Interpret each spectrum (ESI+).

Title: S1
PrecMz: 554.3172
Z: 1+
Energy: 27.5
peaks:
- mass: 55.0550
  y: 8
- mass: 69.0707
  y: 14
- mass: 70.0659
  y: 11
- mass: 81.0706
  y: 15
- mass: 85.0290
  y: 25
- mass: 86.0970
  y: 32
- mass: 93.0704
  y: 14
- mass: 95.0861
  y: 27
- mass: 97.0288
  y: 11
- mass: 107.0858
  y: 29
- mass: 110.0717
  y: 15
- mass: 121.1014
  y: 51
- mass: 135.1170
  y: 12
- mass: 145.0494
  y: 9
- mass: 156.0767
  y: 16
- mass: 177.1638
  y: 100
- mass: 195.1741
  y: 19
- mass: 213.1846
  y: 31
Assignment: The ion is C25H48NO12+. Confidence 0.99.
Peaks:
55.0550 C4H7+
69.0707 C5H9+
81.0706 C6H9+
85.0290 C4H5O2+
93.0704 C7H9+
95.0861 C7H11+
97.0288 C5H5O2+
107.0858 C8H11+
121.1014 C9H13+
135.1170 C10H15+
145.0494 C6H9O4+
177.1638 C13H21+
195.1741 C13H23O+
213.1846 C13H25O2+

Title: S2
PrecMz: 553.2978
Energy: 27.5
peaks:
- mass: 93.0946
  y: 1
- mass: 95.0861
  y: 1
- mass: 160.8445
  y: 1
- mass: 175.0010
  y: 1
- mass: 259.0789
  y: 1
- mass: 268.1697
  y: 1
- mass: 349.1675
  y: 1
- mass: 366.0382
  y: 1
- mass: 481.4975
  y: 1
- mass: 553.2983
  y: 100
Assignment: No annotation.

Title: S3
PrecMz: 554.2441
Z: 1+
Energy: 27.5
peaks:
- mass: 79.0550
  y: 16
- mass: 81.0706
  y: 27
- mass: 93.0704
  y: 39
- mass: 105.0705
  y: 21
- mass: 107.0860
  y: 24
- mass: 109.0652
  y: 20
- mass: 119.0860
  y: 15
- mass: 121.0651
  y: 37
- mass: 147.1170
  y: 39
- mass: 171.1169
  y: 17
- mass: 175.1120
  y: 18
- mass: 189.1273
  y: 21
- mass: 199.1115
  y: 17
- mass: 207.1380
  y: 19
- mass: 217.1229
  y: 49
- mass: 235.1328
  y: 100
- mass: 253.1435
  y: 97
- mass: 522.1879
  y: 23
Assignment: The ion is C23H40NO14+. Confidence 0.98.
Peaks:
79.0550 C6H7+
81.0706 C6H9+
93.0704 C7H9+
105.0705 C8H9+
107.0860 C8H11+
109.0652 C7H9O+
119.0860 C9H11+
121.0651 C8H9O+
147.1170 C11H15+
171.1169 C13H15+
175.1120 C12H15O+
189.1273 C13H17O+
199.1115 C14H15O+
207.1380 C13H19O2+
217.1229 C14H17O2+
235.1328 C14H19O3+
253.1435 C14H21O4+

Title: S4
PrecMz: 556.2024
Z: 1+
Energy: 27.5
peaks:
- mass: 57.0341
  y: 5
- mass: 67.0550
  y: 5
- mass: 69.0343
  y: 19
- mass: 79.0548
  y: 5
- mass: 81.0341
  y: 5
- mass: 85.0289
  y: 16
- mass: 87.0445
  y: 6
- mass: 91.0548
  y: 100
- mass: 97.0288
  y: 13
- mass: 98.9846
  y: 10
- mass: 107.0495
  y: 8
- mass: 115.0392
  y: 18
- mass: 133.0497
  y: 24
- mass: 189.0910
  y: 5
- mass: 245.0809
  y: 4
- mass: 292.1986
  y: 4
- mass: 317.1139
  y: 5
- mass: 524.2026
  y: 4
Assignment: Ion C25H34NO13+, likely [M+NH4]+ of C25H30O13; structure open. Confidence 0.93.
Structure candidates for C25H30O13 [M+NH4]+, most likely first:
O=C(OCc1ccccc1)c1cc(O)ccc1OC1OC(COC2OCC(O)C(O)C2O)C(O)C(O)C1O (in silico) (0.08)
O=C(OCc1ccccc1)c1c(O)cccc1OC1OC(COC2OCC(O)C(O)C2O)C(O)C(O)C1O (in silico) (0.05)
O=C(OCc1ccccc1)c1ccc(OC2OC(COC3OCC(O)C(O)C3O)C(O)C(O)C2O)cc1O (0.04)
none of these (0.83)
Peaks:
57.0341 C3H5O+
67.0550 C5H7+
69.0343 C4H5O+
79.0548 C6H7+
81.0341 C5H5O+
85.0289 C4H5O2+
87.0445 C4H7O2+
91.0548 C7H7+
97.0288 C5H5O2+
107.0495 C7H7O+
115.0392 C5H7O3+
133.0497 C5H9O4+
189.0910 C12H13O2+
245.0809 C14H13O4+

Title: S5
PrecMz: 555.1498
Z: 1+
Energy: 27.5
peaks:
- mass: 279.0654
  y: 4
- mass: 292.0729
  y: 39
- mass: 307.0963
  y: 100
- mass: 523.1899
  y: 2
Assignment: Best ion formula, uncertain: C28H27O12+. Confidence 0.79.
Structure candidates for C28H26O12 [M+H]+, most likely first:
COc1cc2c3c(ccc(-c4ccccc4)c3c1OC1OC(COC(=O)CC(=O)O)C(O)C(O)C1O)C(=O)OC2 (0.16)
none of these (0.84)
Peaks:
292.0729 C18H12O4+•
307.0963 C19H15O4+

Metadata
Species named by the depositors: Morus alba
Instrument: Q Exactive
Project: Reference metabolome of Morus alba, several tissues, redundant spectra removed
